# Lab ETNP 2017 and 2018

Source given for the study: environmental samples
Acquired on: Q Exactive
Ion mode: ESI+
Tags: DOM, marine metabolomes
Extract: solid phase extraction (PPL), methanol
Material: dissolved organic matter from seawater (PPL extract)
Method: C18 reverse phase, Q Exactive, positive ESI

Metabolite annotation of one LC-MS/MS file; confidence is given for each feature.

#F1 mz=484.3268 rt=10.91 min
79.0544: 319 "C6H7+" / 81.0700: 212 "C6H9+" / 91.0542: 226 "C7H7+" / 93.0698: 247 "C7H9+" / 95.0492: 170 "C6H7O+" / 95.0855: 937 "C7H11+" / 97.0648: 210 "C6H9O+" / 105.0699: 296 "C8H9+" / 107.0491: 215 "C7H7O+" / 107.0855: 373 "C8H11+" / 109.0647: 291 "C7H9O+" / 109.1011: 654 "C8H13+" / 119.0853: 262 "C9H11+" / 121.0650: 178 "C8H9O+" / 121.1009: 259 / 123.0802: 242 "C8H11O+" / 125.0596: 292 "C7H9O2+" / 131.0855: 306 "C10H11+" / 133.1011: 408 / 135.0804: 252 / 137.0961: 467 "C9H13O+" / 147.0800: 188 "C10H11O+" / 149.0960: 403 "C10H13O+" / 151.0754: 373 "C9H11O2+" / 157.0860: 435 "C8H13O3+" / 159.1170: 166 "C12H15+" / 161.1327: 261 "C12H17+" / 177.0914: 455 "C11H13O2+" / 183.1016: 999 "C10H15O3+" / 195.1014: 188 "C11H15O3+" / 209.1169: 619 "C12H17O3+" / 213.1101: 191 / 227.1273: 769 "C12H19O4+" / 229.1584: 342 "C16H21O+" / 399.2527: 807 "C25H35O4+ (CH11NO3 lost)" / 417.2632: 942 "C25H37O5+ (CH9NO2 lost)"
-> Likely formula C26H42O7 ([M+NH4]+, ion C26H46NO7+).

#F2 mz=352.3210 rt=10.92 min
79.0544: 99 "C6H7+" / 81.0700: 958 "C6H9+" / 83.0857: 369 "C6H11+" / 93.0699: 200 "C7H9+" / 95.0855: 999 "C7H11+" / 97.0647: 85 "C6H9O+" / 97.1012: 225 "C7H13+" / 105.0699: 81 "C8H9+" / 107.0855: 180 "C8H11+" / 109.1012: 511 "C8H13+" / 111.0804: 79 "C7H11O+" / 111.1167: 76 "C8H15+" / 119.0856: 110 "C9H11+" / 121.1011: 270 / 123.1168: 296 "C9H15+" / 131.0856: 84 "C10H11+" / 133.1011: 130 / 135.1167: 195 "C10H15+" / 137.1320: 120 "C10H17+" / 142.1590: 772 "C9H20N+" / 147.1169: 92 "C11H15+" / 149.1325: 144 "C11H17+" / 155.1429: 77 "C10H19O+" / 156.1747: 258 "C10H22N+" / 161.1324: 125 "C12H17+" / 163.1484: 113 "C12H19+" / 173.1326: 120 "C13H17+" / 175.1482: 139 "C13H19+" / 177.1643: 76 "C13H21+" / 185.1535: 109 "C11H21O2+" / 196.1697: 89 "C12H22NO+" / 209.1536: 78 "C13H21O2+" / 210.1853: 405 "C13H24NO+" / 317.2838: 204 "C22H37O+ (H2O + NH3 lost)" / 335.2940: 919 "C22H39O2+ (NH3 lost)" / 352.3218: 208 "precursor"
-> Ion formula C22H42NO2+; adduct and structure open.

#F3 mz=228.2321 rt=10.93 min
79.0544: 37 "C6H7+" / 81.0700: 331 "C6H9+" / 83.0856: 283 "C6H11+" / 85.0650: 38 "C5H9O+" / 91.0540: 47 / 93.0699: 102 "C7H9+" / 95.0855: 815 "C7H11+" / 97.0648: 73 "C6H9O+" / 97.1012: 226 "C7H13+" / 100.1120: 59 "C6H14N+" / 101.1154: 49 / 105.0697: 57 / 107.0855: 66 "C8H11+" / 109.1012: 534 "C8H13+" / 111.0805: 102 "C7H11O+" / 111.1167: 39 "C8H15+" / 116.9517: 43 / 119.0854: 176 / 121.1012: 44 / 123.0804: 46 / 123.1168: 82 "C9H15+" / 129.0909: 33 / 133.1012: 192 / 135.1165: 58 / 137.0960: 73 / 142.9966: 50 / 147.1166: 117 / 149.1326: 72 / 151.1116: 35 / 151.1480: 93 "C11H19+ (C3H11NO lost)" / 163.9651: 86 / 175.1481: 684 / 186.0370: 35 / 193.1586: 277 / 211.1694: 88 / 228.2321: 999 "precursor"
-> Ion formula C14H30NO+; adduct and structure open.

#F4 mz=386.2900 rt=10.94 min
81.0700: 189 "C6H9+" / 83.0856: 212 "C6H11+" / 84.0445: 314 "C4H6NO+" / 87.0441: 52 "C4H7O2+" / 95.0855: 214 "C7H11+" / 97.1012: 167 "C7H13+" / 98.0600: 251 "C5H8NO+" / 107.0855: 60 "C8H11+" / 109.1011: 162 "C8H13+" / 111.1168: 70 "C8H15+" / 116.0706: 562 "C5H10NO2+" / 119.0856: 51 "C9H11+" / 121.0646: 56 "C8H9O+" / 121.1012: 79 / 123.1167: 68 "C9H15+" / 133.1011: 64 / 135.1166: 69 "C10H15+" / 138.1273: 67 "C9H16N+" / 144.0655: 999 "C6H10NO3+" / 147.1164: 65 "C11H15+" / 149.1326: 54 "C11H17+" / 158.0812: 316 "C7H12NO3+" / 159.0655: 65 "C7H11O4+" / 161.1326: 56 "C12H17+" / 176.0917: 695 "C7H14NO4+" / 177.1270: 76 "C12H17O+" / 196.1693: 45 "C12H22NO+" / 207.1015: 149 "C12H15O3+" / 208.1700: 51 "C13H22NO+" / 301.2888: 96 / 305.2106: 58 "C19H29O3+ (C2H11NO2 lost)" / 319.2994: 214 / 336.3257: 268 / 337.2378: 126 "C20H33O4+ (CH7NO lost)" / 368.2593: 108 / 368.3516: 188
-> Likely formula C21H39NO5 ([M+H]+, ion C21H40NO5+). Class: Carboxylic acids and derivatives.
Structure candidates for C21H39NO5 [M+H]+, most likely first: dimethyl 2-(tetradecanoylamino)pentanedioate, CCCCCCCCCCCCCC(=O)NC(CCC(=O)OC)C(=O)OC 21%; not listed 79%

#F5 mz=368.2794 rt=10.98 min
81.0700: 643 "C6H9+" / 83.0855: 140 "C6H11+" / 85.0648: 117 "C5H9O+" / 93.0697: 330 "C7H9+" / 95.0855: 656 "C7H11+" / 97.1011: 127 "C7H13+" / 105.0701: 132 "C8H9+" / 107.0854: 406 "C8H11+" / 109.0646: 241 "C7H9O+" / 109.1010: 301 "C8H13+" / 119.0855: 145 "C9H11+" / 121.1013: 150 / 123.0805: 152 "C8H11O+" / 133.1010: 377 / 135.0802: 125 / 141.0909: 422 "C8H13O2+" / 145.1010: 294 / 147.1171: 357 "C11H15+" / 149.1326: 254 "C11H17+" / 157.1012: 241 "C12H13+" / 159.1168: 379 "C12H15+" / 163.1110: 145 "C11H15O+" / 171.1160: 297 "C13H15+" / 171.1371: 132 "C10H19O2+" / 173.1324: 421 "C13H17+" / 189.1268: 151 "C13H17O+" / 213.1269: 149 / 227.1790: 348 / 251.1793: 244 "C19H23+" / 269.1901: 766 "C19H25O+ (C2H13NO3 lost)" / 287.2003: 787 "C19H27O2+ (C2H11NO2 lost)" / 301.2165: 999 "C20H29O2+ (CH9NO2 lost)" / 319.2261: 473 "C20H31O3+ (CH7NO lost)" / 333.2422: 861 "C21H33O3+ (H2O + NH3 lost)" / 333.2797: 246 / 336.3289: 236
-> Likely formula C21H34O4 ([M+NH4]+, ion C21H38NO4+).

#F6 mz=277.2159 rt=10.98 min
79.0544: 137 "C6H7+" / 81.0700: 153 "C6H9+" / 83.0854: 42 "C6H11+" / 87.0442: 40 "C4H7O2+" / 91.0539: 88 "C7H7+" / 93.0698: 252 "C7H9+" / 95.0490: 48 "C6H7O+" / 95.0855: 127 "C7H11+" / 105.0698: 100 "C8H9+" / 107.0855: 235 "C8H11+" / 109.0651: 31 "C7H9O+" / 109.1012: 90 "C8H13+" / 111.0807: 45 "C7H11O+" / 119.0856: 128 "C9H11+" / 121.1013: 170 / 123.1167: 53 "C9H15+" / 125.0962: 32 "C8H13O+" / 131.0855: 32 "C10H11+" / 133.1012: 160 / 135.1167: 126 "C10H15+" / 143.0849: 45 "C11H11+" / 147.1167: 130 "C11H15+" / 149.0966: 29 "C10H13O+" / 149.1327: 98 "C11H17+" / 151.1121: 148 "C10H15O+" / 161.0961: 37 "C11H13O+" / 161.1329: 153 "C12H17+" / 171.1168: 51 / 175.1117: 50 "C12H15O+" / 185.1322: 42 / 189.1271: 42 "C13H17O+ (C5H12O lost)" / 203.1437: 104 "C14H19O+ (C4H10O lost)" / 217.1949: 42 "C16H25+ (C2H4O2 lost)" / 241.1967: 47 / 259.2061: 30 "C18H27O+ (H2O lost)" / 277.2158: 999 "precursor"
-> Ion formula C18H29O2+; adduct and structure open.

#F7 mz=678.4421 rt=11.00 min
81.0699: 44 "C6H9+" / 83.0855: 45 "C6H11+" / 93.0698: 34 / 95.0855: 37 / 97.1012: 226 "C7H13+" / 107.0855: 123 "C8H11+" / 109.0281: 32 / 109.1012: 167 "C8H13+" / 119.0857: 83 "C9H11+" / 125.0960: 426 "C8H13O+" / 135.0802: 114 / 137.0961: 44 "C9H13O+" / 151.1119: 33 / 153.0909: 106 "C9H13O2+" / 157.1227: 35 / 169.1217: 49 "C10H17O2+" / 183.1176: 31 / 184.0428: 48 / 184.0737: 134 "C9H12O4+•" / 203.1275: 252 "C10H19O4+" / 395.2438: 84 / 413.2500: 69 / 427.2687: 999 "C23H39O7+" / 443.2636: 694 "C23H39O8+" / 597.3641: 89 "C32H53O10+ (C2H11NO2 lost)"
-> Likely formula C34H60O12 ([M+NH4]+, ion C34H64NO12+).
Structure candidates for C34H60O12 [M+NH4]+, most likely first: COC(=O)CCCCCCCC(=O)OCC(COC(=O)CCCCCCCC(OC)OC)OC(=O)CCCCCCCC(=O)OC (in silico) 18%; not listed 82%

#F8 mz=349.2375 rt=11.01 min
79.0544: 92 "C6H7+" / 81.0700: 92 "C6H9+" / 83.0857: 68 "C6H11+" / 85.0648: 61 "C5H9O+" / 93.0697: 115 "C7H9+" / 95.0855: 144 "C7H11+" / 97.0647: 53 "C6H9O+" / 97.1011: 93 "C7H13+" / 107.0855: 174 "C8H11+" / 109.0648: 69 "C7H9O+" / 109.1013: 139 "C8H13+" / 111.0806: 36 / 119.0854: 87 "C9H11+" / 121.1014: 69 / 123.0809: 63 "C8H11O+" / 125.0959: 147 "C8H13O+" / 133.1011: 99 / 135.0804: 123 / 135.1168: 180 "C10H15+" / 137.0962: 37 / 149.0959: 126 "C10H13O+" / 153.0910: 70 "C9H13O2+" / 153.1271: 135 "C10H17O+" / 163.0752: 285 "C10H11O2+" / 163.1119: 93 "C11H15O+" / 165.0920: 35 / 165.1270: 34 / 173.1318: 35 / 175.1118: 105 "C12H15O+" / 191.1064: 323 "C12H15O2+" / 203.1275: 136 "C10H19O4+" / 231.1591: 236 "C12H23O4+" / 261.1846: 999 "C17H25O2+ (C4H8O2 lost)" / 289.2160: 169 "C19H29O2+ (C2H4O2 lost)" / 317.2110: 919 "C20H29O3+ (CH4O lost)" / 349.2396: 283 "precursor"
-> Likely formula C21H32O4 ([M+H]+, ion C21H33O4+).

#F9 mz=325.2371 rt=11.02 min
81.0701: 61 "C6H9+" / 95.0854: 104 "C7H11+" / 107.0853: 75 "C8H11+" / 109.0647: 59 "C7H9O+" / 109.1013: 65 "C8H13+" / 119.0857: 50 "C9H11+" / 121.1011: 59 / 123.0805: 78 "C8H11O+" / 133.1014: 59 / 135.1165: 31 / 145.1013: 52 / 149.0959: 65 "C10H13O+" / 159.1173: 30 / 207.1743: 999 "C14H23O+" / 233.1902: 243 "C16H25O+ (C3H8O3 lost)" / 275.2004: 81 "C18H27O2+ (CH6O2 lost)" / 307.2263: 215 "C19H31O3+ (H2O lost)"
-> Ion formula C19H33O4+; adduct and structure open.

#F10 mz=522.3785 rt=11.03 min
79.0541: 161 "C6H7+" / 81.0700: 307 "C6H9+" / 83.0857: 110 "C6H11+" / 91.0541: 240 "C7H7+" / 93.0699: 290 "C7H9+" / 95.0857: 306 "C7H11+" / 105.0700: 245 "C8H9+" / 107.0855: 271 "C8H11+" / 109.1012: 261 "C8H13+" / 117.0697: 139 "C9H9+" / 119.0854: 310 "C9H11+" / 121.1014: 214 / 123.1168: 121 "C9H15+" / 129.0700: 141 "C10H9+" / 131.0856: 295 "C10H11+" / 133.1010: 274 / 135.1167: 132 "C10H15+" / 143.0854: 166 "C11H11+" / 145.0496: 255 "C6H9O4+" / 145.1008: 233 / 147.1169: 171 "C11H15+" / 149.0959: 112 "C10H13O+" / 149.1327: 111 "C11H17+" / 157.1010: 146 "C12H13+" / 159.1169: 219 "C12H15+" / 161.1324: 167 "C12H17+" / 169.1012: 172 "C13H13+" / 171.1169: 232 "C13H15+" / 173.1326: 119 "C13H17+" / 183.1165: 134 "C14H15+" / 185.1322: 148 "C14H17+" / 197.1320: 112 "C15H17+" / 199.1483: 120 "C15H19+" / 293.2262: 118 / 504.3670: 339 "C30H50NO5+ (H2O lost)" / 522.3790: 999 "precursor"
-> Ion formula C30H52NO6+; adduct and structure open.

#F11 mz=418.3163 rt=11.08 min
83.0492: 157 "C5H7O+" / 95.0855: 31 / 97.0647: 113 "C6H9O+" / 101.0597: 164 "C5H9O2+" / 109.1011: 34 / 111.0440: 981 "C6H7O2+" / 115.0754: 519 "C6H11O2+" / 121.1010: 38 / 129.0546: 552 "C6H9O3+" / 135.1168: 35 / 143.0703: 669 "C7H11O3+" / 147.0653: 128 "C6H11O4+" / 161.0809: 999 "C7H13O4+" / 191.1795: 112 "C14H23+" / 209.1905: 105 "C14H25O+" / 241.2162: 139 "C15H29O2+" / 337.2383: 66 "C20H33O4+ (C2H11NO2 lost)" / 369.2631: 43 "C21H37O5+ (CH7NO lost)" / 387.2740: 46 "C21H39O6+ (CH5N lost)"
-> Likely formula C22H40O6 ([M+NH4]+, ion C22H44NO6+). Class: Fatty Acyls.

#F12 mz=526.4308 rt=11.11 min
81.0699: 85 "C6H9+" / 85.1013: 225 "C6H13+" / 89.0597: 999 / 93.0700: 97 "C7H9+" / 95.0851: 107 "C7H11+" / 107.0856: 97 "C8H11+" / 119.0848: 86 "C9H11+" / 121.1017: 66 / 123.1168: 83 "C9H15+" / 133.0860: 702 / 147.1163: 72 "C11H15+" / 157.2034: 66 / 159.1162: 110 "C12H15+" / 177.1114: 91 / 263.2001: 209 "C17H27O2+" / 275.2669: 54 / 488.9333: 61 / 509.4053: 109 "C27H57O8+ (NH3 lost)"
-> Likely formula C27H56O8 ([M+NH4]+, ion C27H60NO8+).
Structure candidates for C27H56O8 [M+NH4]+, most likely first: CCCCCCCCCCCCCOCCOCCOCCOCCOCCOCCOCCO 30%; CC(C)CCCCCCCCCCOCCOCCOCCOCCOCCOCCOCCO 16%; not listed 54%

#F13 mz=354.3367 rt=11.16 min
81.0700: 656 "C6H9+" / 83.0857: 827 "C6H11+" / 85.1013: 96 "C6H13+" / 93.0700: 91 "C7H9+" / 95.0855: 559 "C7H11+" / 97.1012: 999 "C7H13+" / 107.0855: 126 "C8H11+" / 109.1012: 355 "C8H13+" / 111.0808: 64 "C7H11O+" / 111.1168: 562 "C8H15+" / 119.0854: 66 / 121.1013: 214 / 123.1167: 293 "C9H15+" / 125.0961: 103 "C8H13O+" / 125.1325: 204 "C9H17+" / 133.1011: 118 / 135.1168: 156 "C10H15+" / 137.1324: 89 / 139.1114: 75 "C9H15O+" / 141.1272: 237 "C9H17O+" / 147.1170: 126 / 149.1326: 138 "C11H17+" / 151.1482: 80 / 161.1326: 137 / 163.1481: 88 "C12H19+" / 165.1274: 76 "C11H17O+" / 175.1479: 130 / 179.1435: 93 "C12H19O+" / 189.1634: 97 / 207.1736: 65 / 291.3039: 82 / 301.2885: 181 / 309.3144: 146 / 319.2993: 460 "C22H39O+ (H2O + NH3 lost)" / 337.3101: 160 "C22H41O2+ (NH3 lost)" / 354.3366: 347 "precursor"
-> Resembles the [M+H]+ spectrum of a known compound (NCCCCCCCCCCCCCCCC(=O)C1CCCCC1, m/z 338.3417); the precursor differs by +O. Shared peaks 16, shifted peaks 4. That gives C22H43NO2 ([M+H]+). Treat the relationship as a lead only.

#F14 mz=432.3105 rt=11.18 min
81.0700: 57 "C6H9+" / 83.0494: 47 "C5H7O+" / 93.0700: 56 "C7H9+" / 95.0491: 94 "C6H7O+" / 95.0855: 70 "C7H11+" / 98.0964: 110 "C6H12N+" / 99.0804: 70 "C6H11O+" / 107.0856: 86 "C8H11+" / 109.1011: 171 "C8H13+" / 113.0598: 63 "C6H9O2+" / 119.0855: 66 "C9H11+" / 121.1013: 122 / 133.1010: 87 / 135.1168: 83 "C10H15+" / 137.0960: 48 "C9H13O+" / 143.0700: 48 "C7H11O3+" / 145.1016: 49 / 147.0804: 143 "C10H11O+" / 147.1168: 55 "C11H15+" / 149.0963: 67 "C10H13O+" / 149.1324: 104 "C11H17+" / 151.1116: 98 "C10H15O+" / 159.1168: 71 "C12H15+" / 161.0960: 59 "C11H13O+" / 161.1325: 63 "C12H17+" / 163.1115: 64 "C11H15O+" / 173.1326: 48 "C13H17+" / 175.1484: 58 "C13H19+" / 179.1428: 124 "C12H19O+" / 187.1482: 51 "C14H19+" / 192.1382: 91 "C12H18NO+" / 213.1639: 61 "C16H21+" / 231.1744: 57 "C16H23O+" / 396.2898: 214 "C26H38NO2+ (2 H2O lost)" / 414.3004: 999 "C26H40NO3+ (H2O lost)" / 432.3107: 734 "precursor"
-> Ion formula C26H42NO4+; adduct and structure open.

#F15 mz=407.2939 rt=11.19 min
81.0700: 79 "C6H9+" / 83.0856: 49 "C6H11+" / 91.0545: 53 "C7H7+" / 93.0699: 74 "C7H9+" / 95.0853: 135 "C7H11+" / 105.0698: 59 "C8H9+" / 107.0855: 159 "C8H11+" / 109.1014: 70 "C8H13+" / 119.0861: 44 "C9H11+" / 135.1163: 53 "C10H15+" / 145.1019: 38 / 147.1162: 49 "C11H15+" / 167.0854: 46 "C13H11+" / 171.0805: 188 "C12H11O+" / 173.0962: 999 "C12H13O+" / 175.1115: 70 "C12H15O+" / 183.1169: 63 "C14H15+" / 185.1307: 48 / 197.0954: 38 / 197.1323: 55 "C15H17+" / 199.1119: 475 "C14H15O+" / 213.1277: 52 "C15H17O+" / 225.1271: 152 "C16H17O+" / 227.1433: 47 "C16H19O+" / 237.1274: 57 "C17H17O+" / 239.1431: 57 "C17H19O+" / 263.1436: 93 "C19H19O+" / 265.1579: 355 "C19H21O+" / 278.1663: 60 / 283.1702: 48 "C19H23O2+" / 291.1734: 38 / 300.9684: 46 / 305.1890: 66 "C22H25O+" / 319.2066: 51 "C23H27O+ (C5H12O lost)" / 389.2848: 373 "C28H37O+ (H2O lost)" / 407.2961: 795 "precursor"
-> Ion formula C28H39O2+; adduct and structure open.

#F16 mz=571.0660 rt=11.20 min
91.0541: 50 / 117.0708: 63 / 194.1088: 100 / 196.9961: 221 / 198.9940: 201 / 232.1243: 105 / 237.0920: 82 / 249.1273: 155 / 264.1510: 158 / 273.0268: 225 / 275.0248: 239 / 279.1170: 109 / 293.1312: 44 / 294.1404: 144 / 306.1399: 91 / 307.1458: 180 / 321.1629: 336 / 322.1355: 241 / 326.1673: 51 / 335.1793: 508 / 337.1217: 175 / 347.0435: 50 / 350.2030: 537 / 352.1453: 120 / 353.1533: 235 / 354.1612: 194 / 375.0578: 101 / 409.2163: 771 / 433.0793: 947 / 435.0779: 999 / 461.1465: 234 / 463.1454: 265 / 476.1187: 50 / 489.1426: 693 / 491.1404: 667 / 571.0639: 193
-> No annotation.

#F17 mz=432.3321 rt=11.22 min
81.0702: 129 "C6H9+" / 83.0492: 190 "C5H7O+" / 83.0858: 48 "C6H11+" / 89.0597: 157 / 93.0696: 51 "C7H9+" / 95.0856: 158 "C7H11+" / 97.0649: 156 "C6H9O+" / 100.9050: 39 / 101.0596: 179 "C5H9O2+" / 107.0857: 40 / 109.1010: 223 "C8H13+" / 111.0440: 999 "C6H7O2+" / 115.0754: 607 "C6H11O2+" / 119.0858: 57 "C9H11+" / 121.1011: 73 / 121.8619: 37 / 122.0406: 40 / 123.1165: 44 "C9H15+" / 129.0546: 732 "C6H9O3+" / 133.1014: 43 / 143.0704: 680 "C7H11O3+" / 147.0655: 82 "C6H11O4+" / 147.1166: 42 "C11H15+" / 161.0811: 993 "C7H13O4+" / 168.9672: 46 / 205.2245: 41 / 223.2054: 55 "C15H27O+" / 255.2326: 55 "C16H31O2+" / 414.2990: 262
-> Likely formula C23H42O6 ([M+NH4]+, ion C23H46NO6+). Class: Fatty Acyls.

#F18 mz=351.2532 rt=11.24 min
83.0857: 31 / 93.0700: 50 "C7H9+" / 97.1011: 55 "C7H13+" / 98.9842: 31 / 107.0855: 138 "C8H11+" / 109.1014: 54 "C8H13+" / 125.0960: 195 "C8H13O+" / 135.0803: 58 / 141.9374: 31 / 153.0913: 51 "C9H13O2+" / 193.1214: 244 "C12H17O2+" / 203.1272: 208 "C10H19O4+" / 263.2003: 999 "C17H27O2+ (C4H8O2 lost)" / 319.2275: 312 "C20H31O3+ (CH4O lost)" / 351.2520: 155 "precursor"
-> Likely formula C21H34O4 ([M+H]+, ion C21H35O4+).
